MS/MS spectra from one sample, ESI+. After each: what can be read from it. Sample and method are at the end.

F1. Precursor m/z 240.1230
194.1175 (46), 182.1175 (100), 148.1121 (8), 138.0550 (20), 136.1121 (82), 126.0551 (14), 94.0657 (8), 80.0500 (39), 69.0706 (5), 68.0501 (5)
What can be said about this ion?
C12H18NO4+; most likely C12H17NO4 as [M+H]+. No structure assigned. Likely class: Carboxylic acids and derivatives. Elutes at 3.4 min.
Peaks: 68.0501 C4H6N+ (loss of C8H12O4); 69.0706 C5H9+ (loss of C7H9NO4); 80.0500 C5H6N+ (loss of C7H12O4); 94.0657 C6H8N+ (loss of C6H10O4); 126.0551 C6H8NO2+ (loss of C6H10O2); 136.1121 C9H14N+ (loss of C3H4O4); 138.0550 C7H8NO2+ (loss of C5H10O2); 148.1121 C10H14N+ (loss of C2H4O4); 182.1175 C10H16NO2+ (loss of C2H2O2); 194.1175 C11H16NO2+ (loss of CH2O2)
Ranked candidates for C12H17NO4 [M+H]+: 2-[2-(2-hydroxyacetyl)pyrrol-1-yl]-3-methylpentanoic acid, CCC(C)C(C(=O)O)n1cccc1C(=O)CO, p=12%; none of these, p=88%

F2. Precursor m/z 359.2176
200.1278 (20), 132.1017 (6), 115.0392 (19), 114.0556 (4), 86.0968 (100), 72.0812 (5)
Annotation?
C17H31N2O6+; most likely C17H30N2O6 as [M+H]+. No structure assigned. Elutes at 3.4 min.
Peaks: 72.0812 C4H10N+; 86.0968 C5H12N+; 114.0556 C5H8NO2+; 115.0392 C5H7O3+; 132.1017 C6H14NO2+; 200.1278 C10H18NO3+ (loss of C7H13NO3)
Ranked candidates for C17H30N2O6 [M+H]+: CCC(C)C(NC(=O)C(NC(=O)CCCC(=O)O)C(C)CC)C(=O)O (in silico), p=12%; none of these, p=88%

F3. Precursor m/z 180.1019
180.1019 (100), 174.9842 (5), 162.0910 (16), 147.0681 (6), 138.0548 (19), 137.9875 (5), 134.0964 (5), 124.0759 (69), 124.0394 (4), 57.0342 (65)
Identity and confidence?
C10H14NO2+; most likely C10H13NO2 as [M+H]+. No structure assigned. Elutes at 3.4 min.
Peaks: 57.0342 C3H5O+ (loss of C7H9NO); 124.0394 C6H6NO2+ (loss of C4H8); 124.0759 C7H10NO+ (loss of C3H4O); 134.0964 C9H12N+ (loss of CH2O2); 138.0548 C7H8NO2+ (loss of C3H6); 162.0910 C10H12NO+ (loss of H2O); 180.1019 precursor

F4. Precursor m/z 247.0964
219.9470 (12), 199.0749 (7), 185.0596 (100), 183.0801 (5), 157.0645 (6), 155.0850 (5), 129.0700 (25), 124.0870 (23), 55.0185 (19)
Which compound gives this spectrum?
Ion formula C14H15O4+; adduct and structure open. Elutes at 3.4 min.
Peaks: 55.0185 C3H3O+ (loss of C11H12O3); 129.0700 C10H9+ (loss of C4H6O4); 155.0850 C12H11+ (loss of C2H4O4); 157.0645 C11H9O+ (loss of C3H6O3); 183.0801 C13H11O+ (loss of CH2O2 + H2O); 185.0596 C12H9O2+ (loss of C2H6O2); 199.0749 C13H11O2+ (loss of CH4O2)

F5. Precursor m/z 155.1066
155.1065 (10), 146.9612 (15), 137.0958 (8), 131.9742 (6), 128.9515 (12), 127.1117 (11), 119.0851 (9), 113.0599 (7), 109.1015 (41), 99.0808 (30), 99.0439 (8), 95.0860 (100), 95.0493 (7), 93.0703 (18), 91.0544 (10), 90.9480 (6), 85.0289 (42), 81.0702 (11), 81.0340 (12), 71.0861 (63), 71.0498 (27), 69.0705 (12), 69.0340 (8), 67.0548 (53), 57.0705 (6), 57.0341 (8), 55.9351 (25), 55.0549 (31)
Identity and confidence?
Ion formula C9H15O2+; adduct and structure open. Elutes at 3.4 min.
Peaks: 55.0549 C4H7+ (loss of C5H8O2); 57.0341 C3H5O+ (loss of C6H10O); 57.0705 C4H9+ (loss of C5H6O2); 67.0548 C5H7+ (loss of C4H8O2); 69.0340 C4H5O+ (loss of C5H10O); 69.0705 C5H9+ (loss of C4H6O2); 71.0498 C4H7O+ (loss of C5H8O); 71.0861 C5H11+ (loss of C4H4O2); 81.0340 C5H5O+ (loss of C4H10O); 81.0702 C6H9+ (loss of C3H6O2); 85.0289 C4H5O2+ (loss of C5H10); 91.0544 C7H7+ (loss of C2H8O2); 93.0703 C7H9+ (loss of C2H6O2); 95.0493 C6H7O+ (loss of C3H8O); 95.0860 C7H11+ (loss of C2H4O2); 99.0439 C5H7O2+ (loss of C4H8); 99.0808 C6H11O+ (loss of C3H4O); 109.1015 C8H13+ (loss of CH2O2); 113.0599 C6H9O2+ (loss of C3H6); 119.0851 C9H11+ (loss of 2 H2O); 127.1117 C8H15O+ (loss of CO); 137.0958 C9H13O+ (loss of H2O); 155.1065 precursor
Ranked candidates: 5-pentyl-3H-furan-2-one, CCCCCC1=CCC(=O)O1 as [M+H]+, p=10%; 4-oxononanoic acid, CCCCCC(=O)CCC(=O)O as [M+H-H2O]+, p=6%; none of these, p=84%

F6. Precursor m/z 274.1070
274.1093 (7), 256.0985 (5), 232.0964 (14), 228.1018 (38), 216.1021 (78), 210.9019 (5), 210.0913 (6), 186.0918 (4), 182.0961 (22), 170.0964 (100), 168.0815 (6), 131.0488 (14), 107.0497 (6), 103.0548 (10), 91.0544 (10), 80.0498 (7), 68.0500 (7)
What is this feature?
C15H16NO4+; most likely C15H15NO4 as [M+H]+. No structure assigned. Likely class: Phenylpropanoic acids. Elutes at 3.4 min.
Peaks: 68.0500 C4H6N+; 80.0498 C5H6N+ (loss of C10H10O4); 91.0544 C7H7+ (loss of C8H9NO4); 103.0548 C8H7+ (loss of C7H9NO4); 107.0497 C7H7O+ (loss of C8H9NO3); 131.0488 C9H7O+ (loss of C6H9NO3); 168.0815 C12H10N+ (loss of C3H6O4); 170.0964 C12H12N+ (loss of C3H4O4); 182.0961 C13H12N+ (loss of C2H4O4); 186.0918 C12H12NO+ (loss of C3H4O3); 210.0913 C14H12NO+ (loss of CH2O2 + H2O); 216.1021 C13H14NO2+ (loss of C2H2O2); 228.1018 C14H14NO2+ (loss of CH2O2); 232.0964 C13H14NO3+ (loss of C2H2O); 274.1093 precursor
Ranked candidates for C15H15NO4 [M+H]+: O=C(CO)c1cccn1C(Cc1ccccc1)C(=O)O (in silico), p=19%; O=C(CO)c1ccn(C(Cc2ccccc2)C(=O)O)c1 (in silico), p=3%; none of these, p=78%

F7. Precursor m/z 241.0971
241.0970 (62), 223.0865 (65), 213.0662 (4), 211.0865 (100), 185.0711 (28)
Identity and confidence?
C14H13N2O2+; most likely C14H12N2O2 as [M+H]+. No structure assigned. Elutes at 3.4 min.
Peaks: 185.0711 C11H9N2O+ (loss of C3H4O); 211.0865 C13H11N2O+ (loss of CH2O); 213.0662 C12H9N2O2+ (loss of C2H4); 223.0865 C14H11N2O+ (loss of H2O); 241.0970 precursor
Ranked candidates for C14H12N2O2 [M+H]+: 3-hydroxy-1-(9H-pyrido[3,4-b]indol-1-yl)propan-1-one, O=C(CCO)c1nccc2c1[nH]c1ccccc12 (in silico), p=21%; none of these, p=79%

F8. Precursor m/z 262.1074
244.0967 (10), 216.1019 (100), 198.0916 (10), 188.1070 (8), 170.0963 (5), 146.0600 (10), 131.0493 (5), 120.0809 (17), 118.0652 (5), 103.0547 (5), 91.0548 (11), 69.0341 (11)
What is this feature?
Ion formula C14H16NO4+; adduct and structure open. Likely class: Carboxylic acids and derivatives. Elutes at 3.5 min.
Peaks: 69.0341 C4H5O+ (loss of C10H11NO3); 91.0548 C7H7+ (loss of C7H9NO4); 103.0547 C8H7+ (loss of C6H9NO4); 118.0652 C8H8N+ (loss of C6H8O4); 120.0809 C8H10N+ (loss of C6H6O4); 131.0493 C9H7O+ (loss of C5H9NO3); 146.0600 C9H8NO+ (loss of C5H8O3); 170.0963 C12H12N+ (loss of C2H4O4); 188.1070 C12H14NO+ (loss of C2H2O3); 198.0916 C13H12NO+ (loss of CH2O2 + H2O); 216.1019 C13H14NO2+ (loss of CH2O2); 244.0967 C14H14NO3+ (loss of H2O)
Ranked candidates for C14H15NO4 [M+H]+: CC1CC(=O)N(C(Cc2ccccc2)C(=O)O)C1=O, p=24%; none of these, p=76%

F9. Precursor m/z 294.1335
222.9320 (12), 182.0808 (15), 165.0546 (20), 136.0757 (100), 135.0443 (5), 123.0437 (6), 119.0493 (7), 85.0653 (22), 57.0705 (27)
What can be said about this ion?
C15H20NO5+; most likely C15H19NO5 as [M+H]+. No structure assigned. Likely class: Carboxylic acids and derivatives. Elutes at 3.6 min.
Peaks: 57.0705 C4H9+; 85.0653 C5H9O+; 119.0493 C8H7O+ (loss of C7H13NO4); 123.0437 C7H7O2+ (loss of C8H13NO3); 135.0443 C8H7O2+ (loss of C7H13NO3); 136.0757 C8H10NO+ (loss of C7H10O4); 165.0546 C9H9O3+ (loss of C6H11NO2); 182.0808 C9H12NO3+ (loss of C6H8O2)

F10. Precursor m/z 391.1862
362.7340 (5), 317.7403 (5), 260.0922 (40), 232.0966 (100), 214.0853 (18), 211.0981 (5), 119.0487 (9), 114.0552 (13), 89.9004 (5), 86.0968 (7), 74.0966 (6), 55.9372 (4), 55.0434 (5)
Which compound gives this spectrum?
C20H27N2O6+; most likely C20H26N2O6 as [M+H]+. No structure assigned. Likely class: Carboxylic acids and derivatives. Elutes at 3.6 min.
Peaks: 74.0966 C4H12N+; 86.0968 C5H12N+; 114.0552 C5H8NO2+; 119.0487 C8H7O+; 232.0966 C13H14NO3+ (loss of C7H13NO3); 260.0922 C14H14NO4+ (loss of C6H13NO2)

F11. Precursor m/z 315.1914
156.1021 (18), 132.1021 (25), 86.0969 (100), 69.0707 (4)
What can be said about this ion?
C15H27N2O5+; most likely C15H26N2O5 as [M+H]+. No structure assigned. Elutes at 3.6 min.
Peaks: 69.0707 C5H9+; 86.0969 C5H12N+; 132.1021 C6H14NO2+ (loss of C9H13NO3); 156.1021 C8H14NO2+ (loss of C7H13NO3)

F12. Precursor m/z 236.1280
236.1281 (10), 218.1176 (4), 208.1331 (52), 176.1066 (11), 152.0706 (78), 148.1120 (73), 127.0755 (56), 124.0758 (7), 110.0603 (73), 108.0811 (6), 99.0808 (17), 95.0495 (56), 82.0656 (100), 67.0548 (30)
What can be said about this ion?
C13H18NO3+; most likely C13H17NO3 as [M+H]+. No structure assigned. Elutes at 3.7 min.
Peaks: 67.0548 C5H7+ (loss of C8H11NO3); 82.0656 C5H8N+ (loss of C8H10O3); 95.0495 C6H7O+ (loss of C7H11NO2); 99.0808 C6H11O+ (loss of C7H7NO2); 108.0811 C7H10N+ (loss of C6H8O3); 110.0603 C6H8NO+ (loss of C7H10O2); 124.0758 C7H10NO+ (loss of C6H8O2); 127.0755 C7H11O2+ (loss of C6H7NO); 148.1120 C10H14N+ (loss of C3H4O3); 152.0706 C8H10NO2+ (loss of C5H8O); 176.1066 C11H14NO+ (loss of C2H4O2); 208.1331 C12H18NO2+ (loss of CO); 218.1176 C13H16NO2+ (loss of H2O); 236.1281 precursor

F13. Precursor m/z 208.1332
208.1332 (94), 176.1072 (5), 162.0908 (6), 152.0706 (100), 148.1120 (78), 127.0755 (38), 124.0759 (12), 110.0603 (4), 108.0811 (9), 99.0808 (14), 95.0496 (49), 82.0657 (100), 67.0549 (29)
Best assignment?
Ion formula C12H18NO2+; adduct and structure open. Elutes at 3.7 min.
Peaks: 67.0549 C5H7+ (loss of C7H11NO2); 82.0657 C5H8N+ (loss of C7H10O2); 95.0496 C6H7O+ (loss of C6H11NO); 99.0808 C6H11O+ (loss of C6H7NO); 108.0811 C7H10N+ (loss of C5H8O2); 110.0603 C6H8NO+ (loss of C6H10O); 124.0759 C7H10NO+ (loss of C5H8O); 127.0755 C7H11O2+ (loss of C5H7N); 148.1120 C10H14N+ (loss of C2H4O2); 152.0706 C8H10NO2+ (loss of C4H8); 162.0908 C10H12NO+ (loss of C2H6O); 176.1072 C11H14NO+ (loss of CH4O); 208.1332 precursor

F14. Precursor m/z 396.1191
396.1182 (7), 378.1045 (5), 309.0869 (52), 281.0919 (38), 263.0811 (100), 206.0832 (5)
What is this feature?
C20H18N3O6+; most likely C20H17N3O6 as [M+H]+. No structure assigned. Elutes at 3.7 min.
Peaks: 263.0811 C16H11N2O2+ (loss of C4H7NO4); 281.0919 C16H13N2O3+ (loss of C4H5NO3); 309.0869 C17H13N2O4+ (loss of C3H5NO2); 396.1182 precursor
Ranked candidates for C20H17N3O6 [M+H]+: O=C(NC(CO)C(=O)O)c1cc2c([nH]c3ccccc32)c(-c2ccc(CO)o2)n1 (in silico), p=20%; none of these, p=80%

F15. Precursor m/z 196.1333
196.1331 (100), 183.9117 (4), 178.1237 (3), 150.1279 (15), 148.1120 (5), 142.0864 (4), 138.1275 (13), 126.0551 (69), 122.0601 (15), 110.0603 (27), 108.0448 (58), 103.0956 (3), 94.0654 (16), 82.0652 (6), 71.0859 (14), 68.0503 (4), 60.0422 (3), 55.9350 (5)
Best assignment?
Ion formula C11H18NO2+; adduct and structure open. Elutes at 3.7 min.
Peaks: 68.0503 C4H6N+ (loss of C7H12O2); 71.0859 C5H11+ (loss of C6H7NO2); 82.0652 C5H8N+ (loss of C6H10O2); 94.0654 C6H8N+ (loss of C5H10O2); 108.0448 C6H6NO+ (loss of C5H12O); 110.0603 C6H8NO+ (loss of C5H10O); 122.0601 C7H8NO+ (loss of C4H10O); 126.0551 C6H8NO2+ (loss of C5H10); 138.1275 C9H16N+ (loss of C2H2O2); 142.0864 C7H12NO2+ (loss of C4H6); 148.1120 C10H14N+ (loss of CH4O2); 150.1279 C10H16N+ (loss of CH2O2); 178.1237 C11H16NO+ (loss of H2O); 196.1331 precursor

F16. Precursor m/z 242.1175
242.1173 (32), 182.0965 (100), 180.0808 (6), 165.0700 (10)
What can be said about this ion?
Ion formula C15H16NO2+; adduct and structure open. Elutes at 3.8 min.
Peaks: 165.0700 C13H9+ (loss of C2H7NO2); 180.0808 C13H10N+ (loss of C2H6O2); 182.0965 C13H12N+ (loss of C2H4O2); 242.1173 precursor

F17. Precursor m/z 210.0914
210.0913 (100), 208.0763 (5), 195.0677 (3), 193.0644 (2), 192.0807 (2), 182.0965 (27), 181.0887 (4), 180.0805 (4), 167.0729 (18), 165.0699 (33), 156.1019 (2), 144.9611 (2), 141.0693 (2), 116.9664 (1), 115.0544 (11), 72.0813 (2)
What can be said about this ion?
Ion formula C14H12NO+; adduct and structure open. Elutes at 3.8 min.
Peaks: 115.0544 C9H7+ (loss of C5H5NO); 141.0693 C11H9+ (loss of C3H3NO); 165.0699 C13H9+ (loss of CH3NO); 167.0729 C12H9N+•; 180.0805 C13H10N+ (loss of CH2O); 181.0887 C13H11N+•; 182.0965 C13H12N+ (loss of CO); 192.0807 C14H10N+ (loss of H2O); 193.0644 C14H9O+ (loss of NH3); 210.0913 precursor

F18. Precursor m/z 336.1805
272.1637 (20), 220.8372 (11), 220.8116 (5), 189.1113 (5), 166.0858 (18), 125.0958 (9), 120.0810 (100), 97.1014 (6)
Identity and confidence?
C18H26NO5+; most likely C18H25NO5 as [M+H]+. No structure assigned. Likely class: Carboxylic acids and derivatives. Elutes at 3.8 min.
Peaks: 97.1014 C7H13+; 120.0810 C8H10N+; 125.0958 C8H13O+; 166.0858 C9H12NO2+ (loss of C9H14O3)
Ranked candidates for C18H25NO5 [M+H]+: 9-[[(1S)-1-carboxy-2-phenylethyl]amino]-9-oxononanoic acid, O=C(O)CCCCCCCC(=O)NC(Cc1ccccc1)C(=O)O (in silico), p=21%; none of these, p=79%

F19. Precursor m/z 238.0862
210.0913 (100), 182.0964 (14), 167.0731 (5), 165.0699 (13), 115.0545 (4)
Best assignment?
Ion formula C15H12NO2+; adduct and structure open. Elutes at 3.8 min.
Peaks: 115.0545 C9H7+ (loss of C6H5NO2); 165.0699 C13H9+ (loss of C2H3NO2); 182.0964 C13H12N+ (loss of C2O2); 210.0913 C14H12NO+ (loss of CO)

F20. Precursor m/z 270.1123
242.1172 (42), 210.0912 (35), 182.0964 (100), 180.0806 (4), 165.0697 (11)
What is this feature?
C16H16NO3+; most likely C16H15NO3 as [M+H]+. No structure assigned. Elutes at 3.9 min.
Peaks: 165.0697 C13H9+ (loss of C3H7NO3); 180.0806 C13H10N+ (loss of C3H6O3); 182.0964 C13H12N+ (loss of C3H4O3); 210.0912 C14H12NO+ (loss of C2H4O2); 242.1172 C15H16NO2+ (loss of CO)

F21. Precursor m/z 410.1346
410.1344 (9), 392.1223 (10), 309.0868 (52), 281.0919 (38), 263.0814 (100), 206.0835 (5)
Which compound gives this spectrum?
C21H20N3O6+; most likely C21H19N3O6 as [M+H]+. No structure assigned. Elutes at 3.9 min.
Peaks: 263.0814 C16H11N2O2+ (loss of C5H9NO4); 281.0919 C16H13N2O3+ (loss of C5H7NO3); 309.0868 C17H13N2O4+ (loss of C4H7NO2); 410.1344 precursor
Ranked candidates for C21H19N3O6 [M+H]+: CC(O)C(NC(=O)c1cc2c([nH]c3ccccc32)c(-c2ccc(CO)o2)n1)C(=O)O (in silico), p=16%; none of these, p=84%

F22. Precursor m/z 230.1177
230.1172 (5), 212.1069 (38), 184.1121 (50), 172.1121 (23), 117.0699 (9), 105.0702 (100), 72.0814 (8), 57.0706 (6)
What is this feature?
C14H16NO2+; most likely C14H15NO2 as [M+H]+. No structure assigned. Elutes at 3.9 min.
Peaks: 57.0706 C4H9+ (loss of C10H7NO2); 72.0814 C4H10N+ (loss of C10H6O2); 105.0702 C8H9+ (loss of C6H7NO2); 117.0699 C9H9+ (loss of C5H7NO2); 172.1121 C12H14N+ (loss of C2H2O2); 184.1121 C13H14N+ (loss of CH2O2); 212.1069 C14H14NO+ (loss of H2O); 230.1172 precursor
Ranked candidates for C14H15NO2 [M+H]+: Ganodine, O=Cc1ccc(CO)n1CCc1ccccc1, p=30%; O=C(CO)c1cccn1CCc1ccccc1 (in silico), p=6%; none of these, p=64%

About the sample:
Listed for the study as a whole: Botrytis cinerea, Bacillus subtilis
Acquired on: Q Exactive HF
Preparation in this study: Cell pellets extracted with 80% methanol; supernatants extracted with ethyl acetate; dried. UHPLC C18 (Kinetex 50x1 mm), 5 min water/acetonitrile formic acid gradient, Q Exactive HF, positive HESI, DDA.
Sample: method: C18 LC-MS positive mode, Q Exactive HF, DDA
Project: Botrytis-Bacillus - Interaction
Keywords: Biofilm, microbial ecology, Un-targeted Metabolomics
